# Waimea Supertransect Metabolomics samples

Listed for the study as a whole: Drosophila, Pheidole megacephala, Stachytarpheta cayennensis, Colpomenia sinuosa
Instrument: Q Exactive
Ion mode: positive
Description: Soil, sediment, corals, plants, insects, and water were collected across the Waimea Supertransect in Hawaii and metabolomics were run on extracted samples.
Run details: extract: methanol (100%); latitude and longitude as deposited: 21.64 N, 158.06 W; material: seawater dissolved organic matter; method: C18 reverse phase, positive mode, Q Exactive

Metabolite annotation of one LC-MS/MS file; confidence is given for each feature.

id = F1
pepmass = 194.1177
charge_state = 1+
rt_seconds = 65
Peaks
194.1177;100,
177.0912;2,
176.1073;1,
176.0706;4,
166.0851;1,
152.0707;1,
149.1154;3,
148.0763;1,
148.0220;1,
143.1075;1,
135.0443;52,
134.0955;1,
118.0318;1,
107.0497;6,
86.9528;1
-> Ion formula C11H16NO2+; adduct and structure open. (p = 1.00).
Fragment ions: m/z 107.0497 C7H7O+ loss of C4H9NO; m/z 135.0443 C8H7O2+ loss of C3H9N; m/z 177.0912 C11H13O2+ loss of NH3; m/z 194.1177 C11H16NO2+ (precursor)

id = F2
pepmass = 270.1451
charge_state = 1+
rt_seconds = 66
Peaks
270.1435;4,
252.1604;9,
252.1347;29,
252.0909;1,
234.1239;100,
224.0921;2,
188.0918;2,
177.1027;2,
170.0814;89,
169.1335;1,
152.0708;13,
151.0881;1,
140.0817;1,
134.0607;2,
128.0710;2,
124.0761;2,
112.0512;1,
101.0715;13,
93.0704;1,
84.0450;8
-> Ion C12H20N3O4+; neutral C12H19N3O4, RDBE 5; structure open.
Fragment ions: m/z 84.0450 C4H6NO+; m/z 101.0715 C4H9N2O+; m/z 152.0708 C8H10NO2+; m/z 170.0814 C8H12NO3+; m/z 234.1239 C12H16N3O2+ loss of 2 H2O; m/z 252.1347 C12H18N3O3+ loss of H2O; m/z 270.1435 C12H20N3O4+ (precursor)

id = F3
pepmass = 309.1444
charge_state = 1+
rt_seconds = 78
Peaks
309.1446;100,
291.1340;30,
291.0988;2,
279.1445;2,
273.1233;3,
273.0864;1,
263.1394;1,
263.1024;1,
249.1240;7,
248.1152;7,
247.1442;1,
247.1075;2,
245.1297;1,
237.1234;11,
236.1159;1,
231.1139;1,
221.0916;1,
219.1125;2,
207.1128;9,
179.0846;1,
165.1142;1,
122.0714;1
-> Best ion formula, uncertain: C15H21N2O5+. (p = 0.72).
Fragment ions: m/z 207.1128 C11H15N2O2+; m/z 219.1125 C12H15N2O2+ loss of C3H6O3; m/z 237.1234 C12H17N2O3+ loss of C3H4O2; m/z 247.1075 C13H15N2O3+ loss of C2H6O2; m/z 248.1152 C13H16N2O3+•; m/z 249.1240 C13H17N2O3+ loss of C2H4O2; m/z 273.1233 C15H17N2O3+ loss of 2 H2O; m/z 291.1340 C15H19N2O4+ loss of H2O; m/z 309.1446 C15H21N2O5+ (precursor)

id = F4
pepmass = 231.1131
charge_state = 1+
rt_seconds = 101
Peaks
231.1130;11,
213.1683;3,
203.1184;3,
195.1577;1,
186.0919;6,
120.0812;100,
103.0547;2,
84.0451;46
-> Ion formula C13H15N2O2+; adduct and structure open. (p = 1.00).
Fragment ions: m/z 84.0451 C4H6NO+; m/z 120.0812 C8H10N+; m/z 186.0919 C12H12NO+ loss of CH3NO; m/z 231.1130 C13H15N2O2+ (precursor)
Chance of each structure: 4-amino-5-(2,3-dihydroindol-1-yl)-5-oxopentanoic acid, NC(CCC(=O)O)C(=O)N1CCc2ccccc21 as [M+H-H2O]+, p=0.19; 3-(1,3-dihydroisoindol-2-yl)piperidine-2,6-dione, O=C1CCC(N2Cc3ccccc3C2)C(=O)N1 as [M+H]+, p=0.08; O=C1NC2CCC(=O)N2C1Cc1ccccc1 as [M+H]+, p=0.07; N-(2-hydroxy-2-phenylethyl)-5-oxopyrrolidine-2-carboxamide, O=C1CCC(C(=O)NCC(O)c2ccccc2)N1 as [M+H-H2O]+, p=0.04; something else, p=0.62

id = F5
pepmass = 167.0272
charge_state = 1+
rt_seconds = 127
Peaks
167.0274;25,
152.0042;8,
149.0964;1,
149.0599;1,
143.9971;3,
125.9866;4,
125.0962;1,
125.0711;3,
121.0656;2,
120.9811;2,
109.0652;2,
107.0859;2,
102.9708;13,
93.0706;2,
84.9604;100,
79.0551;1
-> Unassigned.

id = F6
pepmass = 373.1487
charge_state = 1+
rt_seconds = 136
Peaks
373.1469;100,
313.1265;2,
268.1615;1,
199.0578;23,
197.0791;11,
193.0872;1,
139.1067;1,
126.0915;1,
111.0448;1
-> No confident match or formula.

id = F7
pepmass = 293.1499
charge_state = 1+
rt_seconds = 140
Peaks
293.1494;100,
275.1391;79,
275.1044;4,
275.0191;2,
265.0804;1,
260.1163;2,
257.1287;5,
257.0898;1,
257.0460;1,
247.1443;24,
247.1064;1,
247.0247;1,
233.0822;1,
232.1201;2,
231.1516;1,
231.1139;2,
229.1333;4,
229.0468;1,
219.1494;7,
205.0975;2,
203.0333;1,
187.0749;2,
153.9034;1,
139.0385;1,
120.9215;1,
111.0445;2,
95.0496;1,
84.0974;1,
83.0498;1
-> Ion formula C15H21N2O4+; adduct and structure open. (p = 0.99).
Fragment ions: m/z 219.1494 C13H19N2O+ loss of C2H2O3; m/z 229.1333 C14H17N2O+ loss of CH2O2 + H2O; m/z 247.1443 C14H19N2O2+ loss of CH2O2; m/z 257.1287 C15H17N2O2+ loss of 2 H2O; m/z 275.1391 C15H19N2O3+ loss of H2O; m/z 293.1494 C15H21N2O4+ (precursor)

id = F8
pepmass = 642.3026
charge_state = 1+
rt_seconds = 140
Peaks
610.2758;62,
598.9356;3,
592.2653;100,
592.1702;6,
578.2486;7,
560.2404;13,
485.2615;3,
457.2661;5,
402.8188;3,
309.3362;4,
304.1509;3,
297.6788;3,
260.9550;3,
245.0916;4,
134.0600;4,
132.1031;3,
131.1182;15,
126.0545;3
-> No confident match or formula.

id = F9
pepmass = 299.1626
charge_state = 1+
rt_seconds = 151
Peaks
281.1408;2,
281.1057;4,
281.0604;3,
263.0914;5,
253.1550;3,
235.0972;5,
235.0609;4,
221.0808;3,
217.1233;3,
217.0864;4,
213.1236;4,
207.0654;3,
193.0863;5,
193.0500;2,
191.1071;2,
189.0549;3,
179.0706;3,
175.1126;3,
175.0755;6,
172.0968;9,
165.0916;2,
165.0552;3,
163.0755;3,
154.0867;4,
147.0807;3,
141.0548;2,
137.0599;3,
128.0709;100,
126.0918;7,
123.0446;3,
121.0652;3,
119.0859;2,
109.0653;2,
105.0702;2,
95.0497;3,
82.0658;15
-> Ion formula C14H23N2O5+; adduct and structure open. Likely class: Carboxylic acids and derivatives. (p = 0.93).
Fragment ions: m/z 82.0658 C5H8N+; m/z 126.0918 C7H12NO+; m/z 128.0709 C6H10NO2+; m/z 154.0867 C8H12NO2+; m/z 172.0968 C8H14NO3+; m/z 175.0755 C11H11O2+; m/z 193.0863 C11H13O3+; m/z 235.0972 C13H15O4+ loss of CH8N2O

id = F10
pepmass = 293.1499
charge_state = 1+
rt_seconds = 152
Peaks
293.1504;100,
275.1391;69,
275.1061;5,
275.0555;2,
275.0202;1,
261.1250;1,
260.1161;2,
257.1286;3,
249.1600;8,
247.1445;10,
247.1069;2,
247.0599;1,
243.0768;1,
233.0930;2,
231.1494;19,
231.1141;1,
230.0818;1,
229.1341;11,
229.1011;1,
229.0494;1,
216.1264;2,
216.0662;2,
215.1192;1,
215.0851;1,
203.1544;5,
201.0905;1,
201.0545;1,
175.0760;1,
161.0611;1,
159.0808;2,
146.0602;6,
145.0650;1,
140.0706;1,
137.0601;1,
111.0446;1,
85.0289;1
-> Ion C15H21N2O4+, likely [M+H]+ of C15H20N2O4; structure open. (p = 0.93).
Fragment ions: m/z 146.0602 C9H8NO+; m/z 203.1544 C13H19N2+ loss of C2H2O4; m/z 229.1341 C14H17N2O+ loss of CH2O2 + H2O; m/z 231.1494 C14H19N2O+ loss of CH2O3; m/z 247.1445 C14H19N2O2+ loss of CH2O2; m/z 249.1600 C14H21N2O2+ loss of CO2; m/z 257.1286 C15H17N2O2+ loss of 2 H2O; m/z 275.1391 C15H19N2O3+ loss of H2O; m/z 293.1504 C15H21N2O4+ (precursor)

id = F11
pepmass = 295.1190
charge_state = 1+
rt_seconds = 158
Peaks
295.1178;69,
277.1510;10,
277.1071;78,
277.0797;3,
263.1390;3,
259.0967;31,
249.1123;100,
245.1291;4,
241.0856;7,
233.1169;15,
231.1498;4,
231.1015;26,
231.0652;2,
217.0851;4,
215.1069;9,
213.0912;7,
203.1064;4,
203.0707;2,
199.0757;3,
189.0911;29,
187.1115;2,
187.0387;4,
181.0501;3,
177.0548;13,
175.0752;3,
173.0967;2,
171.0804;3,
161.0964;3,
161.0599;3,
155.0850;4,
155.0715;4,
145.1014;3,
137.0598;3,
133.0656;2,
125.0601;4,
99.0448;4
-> Ion C15H19O6+, likely [M+H]+ of C15H18O6; structure open. (p = 0.98).
Fragment ions: m/z 99.0448 C5H7O2+; m/z 177.0548 C10H9O3+; m/z 189.0911 C12H13O2+; m/z 203.1064 C13H15O2+ loss of C2H4O4; m/z 213.0912 C14H13O2+ loss of CH6O4; m/z 215.1069 C14H15O2+ loss of CH4O4; m/z 231.1015 C14H15O3+ loss of CH2O2 + H2O; m/z 233.1169 C14H17O3+ loss of CH2O3; m/z 241.0856 C15H13O3+ loss of 3 H2O; m/z 249.1123 C14H17O4+ loss of CH2O2; m/z 259.0967 C15H15O4+ loss of 2 H2O; m/z 277.1071 C15H17O5+ loss of H2O; m/z 295.1178 C15H19O6+ (precursor)

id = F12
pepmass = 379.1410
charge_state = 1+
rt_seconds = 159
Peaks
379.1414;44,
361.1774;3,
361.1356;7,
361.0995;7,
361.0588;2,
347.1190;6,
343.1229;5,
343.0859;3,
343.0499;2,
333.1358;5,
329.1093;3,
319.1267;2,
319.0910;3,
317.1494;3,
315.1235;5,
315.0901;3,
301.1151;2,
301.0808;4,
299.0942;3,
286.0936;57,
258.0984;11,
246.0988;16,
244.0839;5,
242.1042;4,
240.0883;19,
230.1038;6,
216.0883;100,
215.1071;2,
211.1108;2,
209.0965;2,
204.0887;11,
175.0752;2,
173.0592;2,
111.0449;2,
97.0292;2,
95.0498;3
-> Unknown.

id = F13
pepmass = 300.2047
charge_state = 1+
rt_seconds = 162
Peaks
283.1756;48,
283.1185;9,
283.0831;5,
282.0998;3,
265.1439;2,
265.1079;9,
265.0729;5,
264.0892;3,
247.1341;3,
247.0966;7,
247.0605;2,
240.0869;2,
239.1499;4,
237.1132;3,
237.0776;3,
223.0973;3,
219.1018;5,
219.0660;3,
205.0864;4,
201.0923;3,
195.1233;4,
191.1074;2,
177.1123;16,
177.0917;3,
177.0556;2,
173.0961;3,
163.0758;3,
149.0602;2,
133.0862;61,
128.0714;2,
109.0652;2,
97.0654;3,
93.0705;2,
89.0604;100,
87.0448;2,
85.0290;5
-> Unknown.

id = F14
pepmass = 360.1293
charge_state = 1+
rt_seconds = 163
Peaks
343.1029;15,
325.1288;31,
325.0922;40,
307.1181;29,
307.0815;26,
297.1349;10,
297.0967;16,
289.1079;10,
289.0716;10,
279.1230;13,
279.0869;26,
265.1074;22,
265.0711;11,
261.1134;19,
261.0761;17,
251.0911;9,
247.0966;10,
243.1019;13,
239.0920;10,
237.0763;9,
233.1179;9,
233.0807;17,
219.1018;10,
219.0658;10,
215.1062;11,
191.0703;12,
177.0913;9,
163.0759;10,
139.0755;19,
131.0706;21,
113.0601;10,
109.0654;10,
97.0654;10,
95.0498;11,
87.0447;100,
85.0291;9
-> Ion C15H22NO9+, likely [M+NH4]+ of C15H18O9; structure open. (p = 0.95).
Fragment ions: m/z 85.0291 C4H5O2+; m/z 87.0447 C4H7O2+; m/z 95.0498 C6H7O+; m/z 97.0654 C6H9O+; m/z 109.0654 C7H9O+; m/z 113.0601 C6H9O2+; m/z 131.0706 C6H11O3+; m/z 139.0755 C8H11O2+; m/z 163.0759 C10H11O2+; m/z 177.0913 C11H13O2+; m/z 191.0703 C11H11O3+; m/z 215.1062 C14H15O2+; m/z 219.0658 C12H11O4+; m/z 219.1018 C13H15O3+; m/z 233.0807 C13H13O4+; m/z 233.1179 C14H17O3+; m/z 237.0763 C12H13O5+; m/z 239.0920 C12H15O5+; m/z 247.0966 C14H15O4+; m/z 251.0911 C13H15O5+; m/z 261.0761 C14H13O5+ loss of CH9NO4; m/z 265.0711 C13H13O6+ loss of C2H9NO3; m/z 265.1074 C14H17O5+ loss of CH5NO4; m/z 279.0869 C14H15O6+ loss of CH7NO3; m/z 289.0716 C15H13O6+ loss of H9NO3; m/z 297.0967 C14H17O7+ loss of CH5NO2; m/z 307.0815 C15H15O7+ loss of 2 H2O + NH3; m/z 325.0922 C15H17O8+ loss of H2O + NH3; m/z 343.1029 C15H19O9+ loss of NH3

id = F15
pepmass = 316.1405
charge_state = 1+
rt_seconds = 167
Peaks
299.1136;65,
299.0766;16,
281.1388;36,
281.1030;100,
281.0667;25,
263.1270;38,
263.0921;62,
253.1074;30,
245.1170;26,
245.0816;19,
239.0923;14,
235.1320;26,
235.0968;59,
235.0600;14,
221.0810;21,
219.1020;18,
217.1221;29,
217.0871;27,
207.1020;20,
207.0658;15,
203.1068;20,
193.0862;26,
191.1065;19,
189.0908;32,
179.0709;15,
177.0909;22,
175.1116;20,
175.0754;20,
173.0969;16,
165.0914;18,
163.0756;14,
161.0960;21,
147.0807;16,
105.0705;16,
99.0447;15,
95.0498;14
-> Ion C14H22NO7+, likely [M+NH4]+ of C14H18O7; structure open. (p = 0.97).
Fragment ions: m/z 95.0498 C6H7O+; m/z 99.0447 C5H7O2+; m/z 105.0705 C8H9+; m/z 147.0807 C10H11O+; m/z 161.0960 C11H13O+; m/z 163.0756 C10H11O2+; m/z 165.0914 C10H13O2+; m/z 173.0969 C12H13O+; m/z 175.0754 C11H11O2+; m/z 175.1116 C12H15O+; m/z 177.0909 C11H13O2+; m/z 179.0709 C10H11O3+; m/z 189.0908 C12H13O2+; m/z 191.1065 C12H15O2+; m/z 193.0862 C11H13O3+; m/z 203.1068 C13H15O2+; m/z 207.0658 C11H11O4+; m/z 207.1020 C12H15O3+; m/z 217.0871 C13H13O3+ loss of CH9NO4; m/z 219.1020 C13H15O3+ loss of CH7NO4; m/z 221.0810 C12H13O4+ loss of C2H9NO3; m/z 235.0600 C12H11O5+ loss of C2H11NO2; m/z 235.0968 C13H15O4+ loss of CH7NO3; m/z 239.0923 C12H15O5+ loss of C2H7NO2; m/z 245.0816 C14H13O4+ loss of H9NO3; m/z 253.1074 C13H17O5+ loss of CH5NO2; m/z 263.0921 C14H15O5+ loss of 2 H2O + NH3; m/z 281.1030 C14H17O6+ loss of H2O + NH3; m/z 299.1136 C14H19O7+ loss of NH3

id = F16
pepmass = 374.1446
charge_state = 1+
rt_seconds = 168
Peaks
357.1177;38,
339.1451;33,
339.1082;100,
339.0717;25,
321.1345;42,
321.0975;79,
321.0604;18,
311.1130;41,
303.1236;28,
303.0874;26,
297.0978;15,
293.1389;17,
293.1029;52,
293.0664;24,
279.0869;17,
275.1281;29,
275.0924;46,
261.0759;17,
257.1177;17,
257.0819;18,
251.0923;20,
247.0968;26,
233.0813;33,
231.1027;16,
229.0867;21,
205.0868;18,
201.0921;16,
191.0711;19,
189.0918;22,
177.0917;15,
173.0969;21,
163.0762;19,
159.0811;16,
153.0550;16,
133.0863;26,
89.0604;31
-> Ion C16H24NO9+, likely [M+NH4]+ of C16H20O9; structure open. (p = 0.97).
Fragment ions: m/z 89.0604 C4H9O2+; m/z 133.0863 C6H13O3+; m/z 153.0550 C8H9O3+; m/z 159.0811 C11H11O+; m/z 163.0762 C10H11O2+; m/z 173.0969 C12H13O+; m/z 177.0917 C11H13O2+; m/z 189.0918 C12H13O2+; m/z 191.0711 C11H11O3+; m/z 201.0921 C13H13O2+; m/z 205.0868 C12H13O3+; m/z 229.0867 C14H13O3+; m/z 231.1027 C14H15O3+; m/z 233.0813 C13H13O4+; m/z 247.0968 C14H15O4+; m/z 251.0923 C13H15O5+; m/z 257.0819 C15H13O4+; m/z 261.0759 C14H13O5+; m/z 275.0924 C15H15O5+ loss of CH9NO4; m/z 279.0869 C14H15O6+ loss of C2H9NO3; m/z 293.0664 C14H13O7+ loss of C2H11NO2; m/z 293.1029 C15H17O6+ loss of CH7NO3; m/z 297.0978 C14H17O7+ loss of C2H7NO2; m/z 303.0874 C16H15O6+ loss of H9NO3; m/z 311.1130 C15H19O7+ loss of CH5NO2; m/z 321.0975 C16H17O7+ loss of 2 H2O + NH3; m/z 339.1082 C16H19O8+ loss of H2O + NH3; m/z 357.1177 C16H21O9+ loss of NH3

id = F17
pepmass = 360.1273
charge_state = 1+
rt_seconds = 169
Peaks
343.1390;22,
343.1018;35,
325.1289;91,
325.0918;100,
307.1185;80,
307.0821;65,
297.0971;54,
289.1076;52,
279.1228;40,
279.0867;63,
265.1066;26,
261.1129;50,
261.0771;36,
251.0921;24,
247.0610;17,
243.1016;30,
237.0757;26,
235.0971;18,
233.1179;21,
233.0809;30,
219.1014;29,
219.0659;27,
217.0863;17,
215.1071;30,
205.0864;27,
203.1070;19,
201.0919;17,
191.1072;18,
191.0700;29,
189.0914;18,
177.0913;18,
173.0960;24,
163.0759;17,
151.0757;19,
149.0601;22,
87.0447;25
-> Ion C15H22NO9+, likely [M+NH4]+ of C15H18O9; structure open. (p = 0.97).
Fragment ions: m/z 87.0447 C4H7O2+; m/z 149.0601 C9H9O2+; m/z 151.0757 C9H11O2+; m/z 163.0759 C10H11O2+; m/z 173.0960 C12H13O+; m/z 177.0913 C11H13O2+; m/z 189.0914 C12H13O2+; m/z 191.0700 C11H11O3+; m/z 191.1072 C12H15O2+; m/z 201.0919 C13H13O2+; m/z 203.1070 C13H15O2+; m/z 205.0864 C12H13O3+; m/z 215.1071 C14H15O2+; m/z 217.0863 C13H13O3+; m/z 219.0659 C12H11O4+; m/z 219.1014 C13H15O3+; m/z 233.0809 C13H13O4+; m/z 233.1179 C14H17O3+; m/z 235.0971 C13H15O4+; m/z 237.0757 C12H13O5+; m/z 247.0610 C13H11O5+; m/z 251.0921 C13H15O5+; m/z 261.0771 C14H13O5+ loss of CH9NO4; m/z 265.1066 C14H17O5+ loss of CH5NO4; m/z 279.0867 C14H15O6+ loss of CH7NO3; m/z 297.0971 C14H17O7+ loss of CH5NO2; m/z 307.0821 C15H15O7+ loss of 2 H2O + NH3; m/z 325.0918 C15H17O8+ loss of H2O + NH3; m/z 343.1018 C15H19O9+ loss of NH3

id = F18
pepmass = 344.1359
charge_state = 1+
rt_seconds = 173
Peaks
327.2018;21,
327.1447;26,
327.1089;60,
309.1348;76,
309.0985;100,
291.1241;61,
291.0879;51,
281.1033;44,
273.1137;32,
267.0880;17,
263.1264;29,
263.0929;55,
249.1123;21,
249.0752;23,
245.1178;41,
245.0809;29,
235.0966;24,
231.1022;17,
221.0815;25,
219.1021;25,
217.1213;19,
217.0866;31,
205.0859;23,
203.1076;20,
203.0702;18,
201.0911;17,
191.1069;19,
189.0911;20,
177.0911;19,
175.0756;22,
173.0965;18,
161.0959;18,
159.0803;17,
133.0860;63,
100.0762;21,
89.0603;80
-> Ion formula C15H22NO8+; adduct and structure open. (p = 1.00).
Fragment ions: m/z 89.0603 C4H9O2+; m/z 133.0860 C6H13O3+; m/z 159.0803 C11H11O+; m/z 161.0959 C11H13O+; m/z 173.0965 C12H13O+; m/z 175.0756 C11H11O2+; m/z 177.0911 C11H13O2+; m/z 189.0911 C12H13O2+; m/z 191.1069 C12H15O2+; m/z 201.0911 C13H13O2+; m/z 203.0702 C12H11O3+; m/z 203.1076 C13H15O2+; m/z 205.0859 C12H13O3+; m/z 217.0866 C13H13O3+; m/z 219.1021 C13H15O3+; m/z 221.0815 C12H13O4+; m/z 231.1022 C14H15O3+; m/z 235.0966 C13H15O4+; m/z 245.0809 C14H13O4+ loss of CH9NO4; m/z 249.0752 C13H13O5+ loss of C2H9NO3; m/z 249.1123 C14H17O4+ loss of CH5NO4; m/z 263.0929 C14H15O5+ loss of CH7NO3; m/z 267.0880 C13H15O6+ loss of C2H7NO2; m/z 281.1033 C14H17O6+ loss of CH5NO2; m/z 291.0879 C15H15O6+ loss of 2 H2O + NH3; m/z 309.0985 C15H17O7+ loss of H2O + NH3; m/z 327.1089 C15H19O8+ loss of NH3
